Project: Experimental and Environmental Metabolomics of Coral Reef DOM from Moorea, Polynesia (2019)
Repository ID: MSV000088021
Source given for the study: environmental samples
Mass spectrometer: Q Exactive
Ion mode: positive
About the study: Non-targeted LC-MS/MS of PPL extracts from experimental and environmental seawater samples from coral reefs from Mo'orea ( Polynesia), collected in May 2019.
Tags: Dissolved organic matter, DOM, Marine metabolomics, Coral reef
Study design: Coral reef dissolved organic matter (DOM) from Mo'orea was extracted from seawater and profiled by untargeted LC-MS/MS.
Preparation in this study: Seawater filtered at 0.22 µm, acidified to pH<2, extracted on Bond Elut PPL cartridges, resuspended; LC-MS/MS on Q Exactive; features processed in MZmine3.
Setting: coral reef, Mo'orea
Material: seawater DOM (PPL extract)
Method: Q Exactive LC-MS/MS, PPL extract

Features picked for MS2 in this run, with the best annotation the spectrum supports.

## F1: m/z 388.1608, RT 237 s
203.1071=17 "C13H15O2+";
215.1069=18 "C14H15O2+";
219.1018=19 "C13H15O3+";
229.0867=17 "C14H13O3+";
233.0814=17;
233.1174=16 "C14H17O3+";
243.1022=20 "C15H15O3+";
245.1176=20 "C15H17O3+";
247.0968=24 "C14H15O4+";
261.1125=35 "C15H17O4+";
265.1078=17 "C14H17O5+";
271.0969=17 "C16H15O4+";
275.0919=26 "C15H15O5+";
279.1230=22 "C15H19O5+";
289.1075=50 "C16H17O5+ (CH9NO4 lost)";
289.1437=24;
293.1024=27 "C15H17O6+ (C2H9NO3 lost)";
307.1180=65 "C16H19O6+ (CH7NO3 lost)";
307.1546=19;
311.1134=18 "C15H19O7+ (C2H7NO2 lost)";
317.1025=27 "C17H17O6+ (H9NO3 lost)";
317.1389=26;
325.1286=46 "C16H21O7+ (CH5NO2 lost)";
335.1128=75 "C17H19O7+ (2 H2O + NH3 lost)";
335.1497=42;
353.1234=100 "C17H21O8+ (H2O + NH3 lost)";
353.1606=33;
371.1339=40 "C17H23O9+ (NH3 lost)"
C17H26NO9+; most likely C17H22O9 as [M+NH4]+. No structure assigned. Class: Prenol lipids. Estimated probability 0.99.

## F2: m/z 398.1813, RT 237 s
99.0442=16 "C5H7O2+";
227.1071=16;
229.1225=18 "C15H17O2+";
243.1024=17;
257.1179=26 "C16H17O3+";
271.0974=18 "C16H15O4+";
271.1334=25 "C17H19O3+";
273.1127=17 "C16H17O4+";
289.1082=20 "C16H17O5+";
299.0918=19 "C17H15O5+ (C2H13NO3 lost)";
299.1283=43 "C18H19O4+ (CH9NO4 lost)";
303.1237=17 "C17H19O5+ (C2H9NO3 lost)";
317.1026=40 "C17H17O6+ (C2H11NO2 lost)";
317.1390=51 "C18H21O5+ (CH7NO3 lost)";
327.1231=29 "C19H19O5+ (H9NO3 lost)";
334.1300=16 "C17H20NO6+ (C2H8O2 lost)";
335.1135=37 "C17H19O7+ (C2H9NO lost)";
335.1505=34 "C18H23O6+ (CH5NO2 lost)";
345.0969=35;
345.1342=72 "C19H21O6+ (2 H2O + NH3 lost)";
345.1709=20;
362.1214=17;
363.1076=66;
363.1454=100 "C19H23O7+ (H2O + NH3 lost)";
380.1302=28;
381.1186=53;
381.1568=64;
398.1815=35 "C19H28NO8+ (precursor)"
C19H28NO8+; most likely C19H24O8 as [M+NH4]+. No structure assigned. Estimated probability 0.99.

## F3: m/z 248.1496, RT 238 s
85.0650=4 "C5H9O+";
86.0602=6 "C4H8NO+";
101.0599=3;
102.0551=11 "C4H8NO2+";
103.0755=3;
118.0864=100 "C5H12NO2+";
130.0865=5 "C6H12NO2+";
138.0916=2;
156.1022=4;
174.1127=12 "C8H16NO3+ (C3H6O2 lost)";
198.1127=4;
212.1283=2;
216.1234=24 "C10H18NO4+ (CH4O lost)";
230.1387=10 "C11H20NO4+ (H2O lost)";
248.1461=16
C11H22NO5+; most likely C11H21NO5 as [M+H]+. No structure assigned. Class: Carboxylic acids and derivatives. Estimated probability 0.99.

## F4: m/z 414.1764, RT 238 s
215.1071=17 "C14H15O2+";
227.1073=22 "C15H15O2+";
245.1175=18 "C15H17O3+";
255.1021=20 "C16H15O3+";
269.1176=23 "C17H17O3+";
271.1331=17 "C17H19O3+";
273.1127=27 "C16H17O4+";
287.1282=38 "C17H19O4+";
297.1129=20 "C18H17O4+";
301.1076=21 "C17H17O5+";
305.1027=17 "C16H17O6+";
315.1232=55 "C18H19O5+ (CH9NO4 lost)";
315.1598=20;
319.1184=23 "C17H19O6+ (C2H9NO3 lost)";
333.0970=26 "C17H17O7+ (C2H11NO2 lost)";
333.1341=66 "C18H21O6+ (CH7NO3 lost)";
343.1179=33 "C19H19O6+ (H9NO3 lost)";
343.1552=24;
351.1075=25 "C17H19O8+ (C2H9NO lost)";
351.1453=38 "C18H23O7+ (CH5NO2 lost)";
361.0911=21;
361.1289=80 "C19H21O7+ (2 H2O + NH3 lost)";
361.1665=27;
379.1011=40;
379.1399=100 "C19H23O8+ (H2O + NH3 lost)";
397.1124=20;
397.1508=50 "C19H25O9+ (NH3 lost)";
414.1748=22 "C19H28NO9+ (precursor)"
C19H28NO9+; most likely C19H24O9 as [M+NH4]+. No structure assigned. Estimated probability 0.98.

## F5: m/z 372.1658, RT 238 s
89.0599=13 "C4H9O2+";
100.1122=21;
111.0442=13 "C6H7O2+";
117.0548=15 "C5H9O3+";
128.0708=15;
182.1542=27 "C11H20NO+";
210.1492=100 "C12H20NO2+";
227.1756=13;
228.1599=23 "C12H22NO3+";
231.1020=14 "C14H15O3+";
245.1177=17 "C15H17O3+";
259.0972=13 "C15H15O4+";
263.1284=11 "C15H19O4+";
273.1128=25 "C16H17O4+ (CH9NO4 lost)";
277.1077=14 "C15H17O5+ (C2H9NO3 lost)";
291.1233=34 "C16H19O5+ (CH7NO3 lost)";
301.1075=14 "C17H17O5+ (H9NO3 lost)";
309.0974=12 "C15H17O7+ (C2H9NO lost)";
309.1339=22 "C16H21O6+ (CH5NO2 lost)";
319.1183=42 "C17H19O6+ (2 H2O + NH3 lost)";
319.1546=18;
337.0921=17;
337.1290=62 "C17H21O7+ (H2O + NH3 lost)";
337.1657=15;
337.2130=32;
354.2387=14;
355.1396=34 "C17H23O8+ (NH3 lost)";
355.2241=14
The ion is C17H26NO8+. Estimated probability 1.00.

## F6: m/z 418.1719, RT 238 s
99.0443=21 "C5H7O2+";
111.0442=33 "C6H7O2+";
129.0548=28 "C6H9O3+";
201.1124=48 "C10H17O4+";
215.1073=22 "C14H15O2+";
231.1020=26;
245.1177=25 "C15H17O3+";
259.0973=30 "C15H15O4+";
273.1126=30 "C16H17O4+";
277.1077=29 "C15H17O5+";
287.0918=21 "C16H15O5+";
291.1234=38 "C16H19O5+";
301.1075=34 "C17H17O5+";
305.1024=41 "C16H17O6+";
319.1182=66 "C17H19O6+ (CH9NO4 lost)";
319.1548=21;
323.1133=39 "C16H19O7+ (C2H9NO3 lost)";
337.0919=27 "C16H17O8+ (C2H11NO2 lost)";
337.1288=80 "C17H21O7+ (CH7NO3 lost)";
347.1128=48 "C18H19O7+ (H9NO3 lost)";
347.1502=34;
351.1082=23 "C17H19O8+ (CH9NO2 lost)";
355.1028=21 "C16H19O9+ (C2H9NO lost)";
355.1394=36 "C17H23O8+ (CH5NO2 lost)";
365.1235=99 "C18H21O8+ (2 H2O + NH3 lost)";
365.1617=34;
383.1339=100 "C18H23O9+ (H2O + NH3 lost)";
401.1465=26
C18H28NO10+; most likely C18H24O10 as [M+NH4]+. No structure assigned. Estimated probability 0.94.

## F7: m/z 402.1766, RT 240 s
89.0599=46 "C4H9O2+";
133.0861=32 "C6H13O3+";
215.1069=20 "C14H15O2+";
229.1223=20 "C15H17O2+";
243.1020=26 "C15H15O3+";
247.0966=23;
257.1176=27 "C16H17O3+";
261.1125=29 "C15H17O4+";
275.0919=23 "C15H15O5+";
275.1281=35 "C16H19O4+";
285.1125=26 "C17H17O4+";
289.1075=27 "C16H17O5+";
293.1024=19 "C15H17O6+";
303.0866=20 "C16H15O6+ (C2H13NO3 lost)";
303.1230=63 "C17H19O5+ (CH9NO4 lost)";
307.1182=29 "C16H19O6+ (C2H9NO3 lost)";
321.0970=39 "C16H17O7+ (C2H11NO2 lost)";
321.1338=67 "C17H21O6+ (CH7NO3 lost)";
331.1180=43 "C18H19O6+ (H9NO3 lost)";
339.1077=35 "C16H19O8+ (C2H9NO lost)";
339.1446=33 "C17H23O7+ (CH5NO2 lost)";
349.0915=32;
349.1287=95 "C18H21O7+ (2 H2O + NH3 lost)";
349.1656=25;
367.1020=55;
367.1393=100 "C18H23O8+ (H2O + NH3 lost)";
385.1120=21;
385.1500=33 "C18H25O9+ (NH3 lost)"
C18H28NO9+; most likely C18H24O9 as [M+NH4]+. No structure assigned. Estimated probability 1.00.

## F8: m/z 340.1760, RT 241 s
93.0701=17 "C7H9+";
96.0809=26;
113.1075=8;
114.0915=47;
149.0599=11 "C9H9O2+";
165.0547=8 "C9H9O3+";
167.0705=41 "C9H11O3+";
183.0656=9 "C9H11O4+";
185.0812=27 "C9H13O4+";
209.1651=34;
213.1276=11 "C15H17O+";
223.1123=18 "C16H15O+";
227.1757=17;
228.1600=16 "C12H22NO3+";
241.1227=28 "C16H17O2+ (CH9NO4 lost)";
259.1333=43 "C16H19O3+ (CH7NO3 lost)";
269.1178=9 "C17H17O3+ (H9NO3 lost)";
277.1438=41 "C16H21O4+ (CH5NO2 lost)";
287.1281=33 "C17H19O4+ (2 H2O + NH3 lost)";
294.1330=8 "C15H20NO5+ (C2H6O lost)";
304.1199=8;
305.1034=12;
305.1385=71 "C17H21O5+ (H2O + NH3 lost)";
322.1293=22;
322.2492=63;
323.1146=12;
323.1495=100 "C17H23O6+ (NH3 lost)";
340.1767=24 "C17H26NO6+ (precursor)"
The ion is C17H26NO6+. Estimated probability 0.98.

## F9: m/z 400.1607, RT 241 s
89.0599=15 "C4H9O2+";
215.1073=15 "C14H15O2+";
227.1074=14 "C15H15O2+";
229.1224=20 "C15H17O2+";
231.1021=19 "C14H15O3+";
245.1176=16 "C15H17O3+";
255.1019=16 "C16H15O3+";
257.1178=16 "C16H17O3+";
259.0970=21 "C15H15O4+";
273.1127=29 "C16H17O4+";
275.1282=15 "C16H19O4+";
277.1077=15 "C15H17O5+";
283.1331=16;
287.0920=15 "C16H15O5+";
291.1230=21 "C16H19O5+";
301.1075=35 "C17H17O5+ (CH9NO4 lost)";
301.1439=32;
305.1025=19 "C16H17O6+ (C2H9NO3 lost)";
319.1181=55 "C17H19O6+ (CH7NO3 lost)";
319.1545=24;
329.1021=19 "C18H17O6+ (H9NO3 lost)";
329.1390=24;
337.1283=41 "C17H21O7+ (CH5NO2 lost)";
347.1126=55 "C18H19O7+ (2 H2O + NH3 lost)";
347.1498=45;
365.1236=100 "C18H21O8+ (H2O + NH3 lost)";
365.1616=35;
383.1345=55 "C18H23O9+ (NH3 lost)"
The ion is C18H26NO9+. Estimated probability 1.00.

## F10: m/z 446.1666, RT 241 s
87.0443=31 "C4H7O2+";
89.0599=69 "C4H9O2+";
103.0391=100 "C4H7O3+";
133.0861=50 "C6H13O3+";
177.1128=14 "C8H17O4+";
259.0975=15;
273.1125=16 "C16H17O4+";
287.0918=14 "C16H15O5+";
301.1075=16 "C17H17O5+";
305.1025=17 "C16H17O6+";
319.1183=22 "C17H19O6+";
329.1020=13 "C18H17O6+";
329.1389=18;
333.0975=19 "C17H17O7+";
347.1125=31 "C18H19O7+ (CH9NO4 lost)";
347.1501=21;
351.1078=20 "C17H19O8+ (C2H9NO3 lost)";
365.1235=38 "C18H21O8+ (CH7NO3 lost)";
365.1616=16;
375.1065=16;
375.1450=22;
383.1336=23 "C18H23O9+ (CH5NO2 lost)";
393.1176=41 "C19H21O9+ (2 H2O + NH3 lost)";
393.1563=31;
411.1289=46 "C19H23O10+ (H2O + NH3 lost)";
411.1704=16;
429.1328=17;
429.2255=14
C19H28NO11+; most likely C19H24O11 as [M+NH4]+. No structure assigned. Estimated probability 0.91.

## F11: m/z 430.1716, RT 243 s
99.0442=37 "C5H7O2+";
215.1066=16 "C14H15O2+";
227.1077=17 "C15H15O2+";
229.1228=16 "C15H17O2+";
231.1015=17 "C14H15O3+";
243.1022=20;
245.1177=17 "C15H17O3+";
257.1184=19 "C16H17O3+";
271.0977=21 "C16H15O4+";
285.1134=27 "C17H17O4+";
287.1290=19 "C17H19O4+";
289.1086=28;
303.1243=35 "C17H19O5+";
313.1083=22 "C18H17O5+";
317.1035=28 "C17H17O6+";
321.1346=22 "C17H21O6+";
331.1188=56 "C18H19O6+ (CH9NO4 lost)";
331.1558=29;
335.1142=29 "C17H19O7+ (C2H9NO3 lost)";
349.1299=74 "C18H21O7+ (CH7NO3 lost)";
359.1134=33 "C19H19O7+ (H9NO3 lost)";
359.1508=26;
367.1406=41 "C18H23O8+ (CH5NO2 lost)";
377.1245=85 "C19H21O8+ (2 H2O + NH3 lost)";
377.1624=35;
395.1353=100 "C19H23O9+ (H2O + NH3 lost)";
395.1738=22;
413.1445=40 "C19H25O10+ (NH3 lost)"
C19H28NO10+; most likely C19H24O10 as [M+NH4]+. No structure assigned. Estimated probability 0.98.

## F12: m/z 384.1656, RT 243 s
95.0493=16 "C6H7O+";
148.0758=16;
208.0971=35 "C11H14NO3+";
215.1077=16 "C14H15O2+";
229.1226=17 "C15H17O2+";
241.1231=13 "C16H17O2+";
243.1018=14 "C15H15O3+";
257.1179=24 "C16H17O3+";
259.1336=14 "C16H19O3+";
261.1131=13 "C15H17O4+";
275.1284=20 "C16H19O4+";
285.1129=30 "C17H17O4+ (CH9NO4 lost)";
285.1490=15;
289.1079=14 "C16H17O5+ (C2H9NO3 lost)";
303.1235=50 "C17H19O5+ (CH7NO3 lost)";
303.1597=19;
313.1075=17 "C18H17O5+ (H9NO3 lost)";
313.1448=17;
321.1346=41 "C17H21O6+ (CH5NO2 lost)";
331.1184=53 "C18H19O6+ (2 H2O + NH3 lost)";
331.1552=28;
349.0921=15;
349.1295=100 "C18H21O7+ (H2O + NH3 lost)";
349.1661=24;
366.1195=17;
366.1573=21;
367.1410=79;
384.1674=29 "C18H26NO8+ (precursor)"
The ion is C18H26NO8+. Estimated probability 1.00.

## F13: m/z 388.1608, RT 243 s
201.0915=20 "C13H13O2+";
215.1070=20 "C14H15O2+";
219.1017=22 "C13H15O3+";
229.0866=19 "C14H13O3+";
243.1019=21 "C15H15O3+";
245.1178=19 "C15H17O3+";
247.0979=29;
261.1135=34 "C15H17O4+";
265.1084=20 "C14H17O5+";
271.0981=18;
275.0927=29 "C15H15O5+";
279.1241=26 "C15H19O5+";
289.1085=48 "C16H17O5+ (CH9NO4 lost)";
289.1445=27;
293.1035=34 "C15H17O6+ (C2H9NO3 lost)";
307.1190=71 "C16H19O6+ (CH7NO3 lost)";
307.1552=23;
317.1034=29 "C17H17O6+ (H9NO3 lost)";
317.1403=30;
321.0987=19;
325.1298=47 "C16H21O7+ (CH5NO2 lost)";
326.0215=27;
335.1139=72 "C17H19O7+ (2 H2O + NH3 lost)";
335.1507=48;
353.1248=100 "C17H21O8+ (H2O + NH3 lost)";
353.1616=37;
371.0439=61;
371.1351=41 "C17H23O9+ (NH3 lost)"
C17H26NO9+; most likely C17H22O9 as [M+NH4]+. No structure assigned. Class: Prenol lipids. Estimated probability 0.98.

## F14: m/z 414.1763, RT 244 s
227.1071=20 "C15H15O2+";
241.1226=18 "C16H17O2+";
245.1174=17 "C15H17O3+";
255.1021=20 "C16H15O3+";
269.1176=22 "C17H17O3+";
273.1127=29 "C16H17O4+";
287.1284=37 "C17H19O4+";
297.1128=18 "C18H17O4+";
301.1076=22 "C17H17O5+";
305.1390=19 "C17H21O5+";
315.1230=54 "C18H19O5+ (CH9NO4 lost)";
315.1597=19;
319.1185=25 "C17H19O6+ (C2H9NO3 lost)";
333.0968=26 "C17H17O7+ (C2H11NO2 lost)";
333.1339=68 "C18H21O6+ (CH7NO3 lost)";
337.1294=19 "C17H21O7+ (C2H7NO2 lost)";
343.1181=34 "C19H19O6+ (H9NO3 lost)";
343.1552=20;
351.1077=22 "C17H19O8+ (C2H9NO lost)";
351.1450=36 "C18H23O7+ (CH5NO2 lost)";
361.0910=18;
361.1288=75 "C19H21O7+ (2 H2O + NH3 lost)";
361.1663=24;
379.1010=35;
379.1396=100 "C19H23O8+ (H2O + NH3 lost)";
397.1117=18;
397.1508=51 "C19H25O9+ (NH3 lost)";
414.1759=23 "C19H28NO9+ (precursor)"
C19H28NO9+; most likely C19H24O9 as [M+NH4]+. No structure assigned. Estimated probability 0.98.

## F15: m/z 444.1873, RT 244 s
155.0704=26 "C8H11O3+";
243.1016=21 "C15H15O3+";
257.1172=28;
271.0971=22;
271.1335=21 "C17H19O3+";
285.1127=32 "C17H17O4+";
289.1079=23;
299.1284=33 "C18H19O4+";
303.1234=30 "C17H19O5+";
313.1079=25 "C18H17O5+";
317.1024=30 "C17H17O6+";
317.1389=36 "C18H21O5+";
327.1232=37 "C19H19O5+";
331.1180=38 "C18H19O6+";
335.1129=26 "C17H19O7+";
345.0961=23;
345.1341=70 "C19H21O6+ (CH9NO4 lost)";
349.1289=32 "C18H21O7+ (C2H9NO3 lost)";
363.1069=42 "C18H19O8+ (C2H11NO2 lost)";
363.1447=77 "C19H23O7+ (CH7NO3 lost)";
373.1287=51 "C20H21O7+ (H9NO3 lost)";
381.1178=38 "C18H21O9+ (C2H9NO lost)";
381.1563=28 "C19H25O8+ (CH5NO2 lost)";
391.1007=29;
391.1391=97 "C20H23O8+ (2 H2O + NH3 lost)";
409.1108=50;
409.1503=100 "C20H25O9+ (H2O + NH3 lost)";
427.1694=33
C20H30NO10+; most likely C20H26O10 as [M+NH4]+. No structure assigned. Estimated probability 0.98.

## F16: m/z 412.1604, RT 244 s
161.0448=18 "C6H9O5+";
227.1077=20 "C15H15O2+";
241.1227=20 "C16H17O2+";
243.1019=19 "C15H15O3+";
257.1178=20 "C16H17O3+";
269.1181=19 "C17H17O3+";
271.0970=18 "C16H15O4+";
271.1333=17 "C17H19O3+";
285.1127=31 "C17H17O4+";
285.1487=19 "C18H21O3+";
287.1283=17 "C17H19O4+";
303.1234=24 "C17H19O5+";
313.1075=34 "C18H17O5+ (CH9NO4 lost)";
313.1440=30;
317.1033=19 "C17H17O6+ (C2H9NO3 lost)";
331.1180=59 "C18H19O6+ (CH7NO3 lost)";
331.1549=34;
341.1390=24;
349.1292=48 "C18H21O7+ (CH5NO2 lost)";
359.1127=55 "C19H19O7+ (2 H2O + NH3 lost)";
359.1500=49;
376.1393=17 "C19H22NO7+ (2 H2O lost)";
377.1240=100 "C19H21O8+ (H2O + NH3 lost)";
377.1617=59;
394.1491=24 "C19H24NO8+ (H2O lost)";
395.1352=73 "C19H23O9+ (NH3 lost)";
395.1746=25;
412.1605=25 "C19H26NO9+ (precursor)"
The ion is C19H26NO9+. Estimated probability 0.99.

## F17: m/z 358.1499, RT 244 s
89.0599=22 "C4H9O2+";
103.0755=26 "C5H11O2+";
133.0861=16 "C6H13O3+";
187.1119=14 "C13H15O+";
189.0913=18 "C12H13O2+";
191.1069=15 "C12H15O2+";
203.1071=18 "C13H15O2+";
217.0867=19 "C13H13O3+";
217.1225=14 "C14H17O2+";
231.1021=27 "C14H15O3+";
231.1378=14 "C15H19O2+";
233.1177=16 "C14H17O3+";
235.0969=14 "C13H15O4+";
249.1125=23 "C14H17O4+";
259.0981=29;
259.1341=27;
263.0928=15;
277.1085=56 "C15H17O5+ (CH7NO3 lost)";
277.1444=23;
287.0930=15;
287.1290=22;
295.1184=48 "C15H19O6+ (CH5NO2 lost)";
305.1035=49 "C16H17O6+ (2 H2O + NH3 lost)";
305.1398=49;
323.1140=100 "C16H19O7+ (H2O + NH3 lost)";
323.1503=47;
341.1252=60;
341.1609=19
C16H24NO8+; most likely C16H20O8 as [M+NH4]+. No structure assigned. Estimated probability 0.96.

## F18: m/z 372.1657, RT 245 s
87.0443=3;
89.0599=30 "C4H9O2+";
96.0809=3;
100.1122=3;
114.0915=21;
117.0547=100 "C5H9O3+";
129.0912=4;
133.0861=23 "C6H13O3+";
146.1177=8;
161.0812=10 "C7H13O4+";
177.1125=5 "C8H17O4+";
209.1650=3;
227.1758=6;
231.1017=3;
242.1754=22 "C13H24NO3+";
245.1176=3;
259.2021=14;
273.1131=5 "C16H17O4+ (CH9NO4 lost)";
291.1239=8 "C16H19O5+ (CH7NO3 lost)";
309.1346=5 "C16H21O6+ (CH5NO2 lost)";
319.1187=8 "C17H19O6+ (2 H2O + NH3 lost)";
319.1553=4;
337.0928=3;
337.1297=14 "C17H21O7+ (H2O + NH3 lost)";
337.1658=3;
355.1406=7 "C17H23O8+ (NH3 lost)";
355.1976=10;
355.2611=8
The ion is C17H26NO8+. Estimated probability 0.95.

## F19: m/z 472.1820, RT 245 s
215.1066=22 "C14H15O2+";
241.1225=22 "C16H17O2+";
243.1028=21 "C15H15O3+";
257.1177=21 "C16H17O3+";
269.1178=20;
285.1128=31;
299.1282=23 "C18H19O4+";
313.1078=28 "C18H17O5+";
327.1234=36 "C19H19O5+";
329.1387=21 "C19H21O5+";
331.1182=29 "C18H19O6+";
341.1025=25 "C19H17O6+";
345.1341=37 "C19H21O6+";
355.1176=33 "C20H19O6+";
355.1554=27;
359.1129=39 "C19H19O7+";
363.1473=22;
373.1285=65 "C20H21O7+ (CH9NO4 lost)";
373.1669=27;
377.1237=36 "C19H21O8+ (C2H9NO3 lost)";
391.1396=79 "C20H23O8+ (CH7NO3 lost)";
401.1230=44 "C21H21O8+ (H9NO3 lost)";
401.1621=27;
409.1552=39;
419.1341=81 "C21H23O9+ (2 H2O + NH3 lost)";
419.1750=32;
437.1451=100 "C21H25O10+ (H2O + NH3 lost)";
455.1570=35 "C21H27O11+ (NH3 lost)"
C21H30NO11+; most likely C21H26O11 as [M+NH4]+. No structure assigned. Estimated probability 0.99.

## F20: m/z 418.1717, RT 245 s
111.0442=36 "C6H7O2+";
129.0549=33 "C6H9O3+";
201.1130=44 "C10H17O4+";
217.0867=24 "C13H13O3+";
231.1018=28;
245.1179=23 "C15H17O3+";
259.0978=29 "C15H15O4+";
273.1136=32 "C16H17O4+";
277.1085=39 "C15H17O5+";
287.0930=25;
291.1238=36 "C16H19O5+";
301.1087=29;
305.1035=37 "C16H17O6+";
309.0983=22 "C15H17O7+";
319.1190=62 "C17H19O6+ (CH9NO4 lost)";
319.1555=25;
320.2956=31;
323.1139=36 "C16H19O7+ (C2H9NO3 lost)";
337.1298=80 "C17H21O7+ (CH7NO3 lost)";
347.1138=42 "C18H19O7+ (H9NO3 lost)";
347.1505=30;
351.1090=25 "C17H19O8+ (CH9NO2 lost)";
355.1404=42 "C17H23O8+ (CH5NO2 lost)";
365.1245=96 "C18H21O8+ (2 H2O + NH3 lost)";
365.1622=42;
383.1354=100 "C18H23O9+ (H2O + NH3 lost)";
383.1722=24;
401.1429=25
C18H28NO10+; most likely C18H24O10 as [M+NH4]+. No structure assigned. Estimated probability 0.94.

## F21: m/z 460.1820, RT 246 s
87.0443=11 "C4H7O2+";
89.0599=17 "C4H9O2+";
99.0442=21 "C5H7O2+";
103.0391=100 "C4H7O3+";
103.0755=8 "C5H11O2+";
117.0548=4 "C5H9O3+";
131.0705=5 "C6H11O3+";
133.0861=11 "C6H13O3+";
147.0654=13 "C6H11O4+";
191.0914=5 "C8H15O5+";
207.1228=5 "C9H19O5+";
235.1174=8 "C10H19O6+";
273.1123=4;
301.1072=5 "C17H17O5+";
315.1230=5 "C18H19O5+";
319.1177=5 "C17H19O6+";
329.1021=4 "C18H17O6+";
333.1335=5 "C18H21O6+";
343.1177=5 "C19H19O6+";
347.1127=6 "C18H19O7+";
361.1283=10 "C19H21O7+ (CH9NO4 lost)";
365.1234=6 "C18H21O8+ (C2H9NO3 lost)";
379.1010=5;
379.1394=10 "C19H23O8+ (CH7NO3 lost)";
389.1230=9 "C20H21O8+ (H9NO3 lost)";
397.1492=5 "C19H25O9+ (CH5NO2 lost)";
407.1328=14 "C20H23O9+ (2 H2O + NH3 lost)";
425.1463=12 "C20H25O10+ (H2O + NH3 lost)"
C20H30NO11+; most likely C20H26O11 as [M+NH4]+. No structure assigned. Estimated probability 0.91.

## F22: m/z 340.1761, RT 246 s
93.0701=13 "C7H9+";
96.0809=10;
114.0915=11;
149.0601=10 "C9H9O2+";
165.0549=9 "C9H9O3+";
167.0705=26 "C9H11O3+";
183.0654=9 "C9H11O4+";
185.0812=32 "C9H13O4+";
209.1651=18;
213.1280=7 "C15H17O+";
227.1758=8;
228.1599=7 "C12H22NO3+";
241.1228=12 "C16H17O2+ (CH9NO4 lost)";
259.1330=15 "C16H19O3+ (CH7NO3 lost)";
262.1083=8 "C14H16NO4+ (C3H10O2 lost)";
276.1243=8 "C15H18NO4+ (C2H8O2 lost)";
277.1080=7 "C15H17O5+ (C2H9NO lost)";
277.1436=37 "C16H21O4+ (CH5NO2 lost)";
287.1278=19 "C17H19O4+ (2 H2O + NH3 lost)";
294.1345=7 "C15H20NO5+ (C2H6O lost)";
305.1027=12;
305.1386=43 "C17H21O5+ (H2O + NH3 lost)";
308.1135=8;
322.1295=21;
322.2489=34;
323.1139=15;
323.1494=100 "C17H23O6+ (NH3 lost)";
340.1764=20 "C17H26NO6+ (precursor)"
The ion is C17H26NO6+. Estimated probability 1.00.
